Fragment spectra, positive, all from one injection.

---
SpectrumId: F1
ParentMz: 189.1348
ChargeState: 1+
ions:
- [84.0806, 100, "C5H10N+"]
- [85.0842, 6]
- [112.0764, 10, "C6H10NO+ (loss of CH7N3O)"]
- [126.0918, 48]
- [127.0954, 5]
- [130.0878, 14, "C6H12NO2+ (loss of CH5N3)"]
Ion formula C7H17N4O2+; adduct and structure open. Class: Carboxylic acids and derivatives. It comes off at 1.2 min.

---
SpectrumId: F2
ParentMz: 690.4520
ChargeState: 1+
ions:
- [118.0846, 29, "C5H12NO2+"]
- [183.0744, 34]
- [184.0727, 64, "C5H15NO4P+"]
- [185.1120, 24]
- [201.0797, 28]
- [201.0942, 49]
- [202.0947, 27]
- [203.0839, 43]
- [205.0696, 21]
- [253.1845, 25]
- [290.2073, 21]
- [313.0382, 20]
- [333.3263, 23]
- [344.9633, 20]
- [353.1717, 21]
- [370.8560, 20]
- [444.2242, 21]
- [446.2495, 21]
- [452.1024, 21]
- [464.7637, 23]
- [469.9163, 21]
- [528.8185, 20]
- [537.3116, 25]
- [538.8030, 21]
- [560.2290, 28]
- [566.1506, 24]
- [590.7509, 23]
- [611.4110, 22, "C34H60O7P+ (loss of C5H5N)"]
- [626.3866, 32]
- [635.5214, 21]
- [644.4888, 28]
- [644.9258, 23]
- [646.1588, 21]
- [652.9435, 21]
- [688.4128, 100]
- [688.4415, 26]
The ion is best explained as C39H65NO7P+. It comes off at 12.5 min.
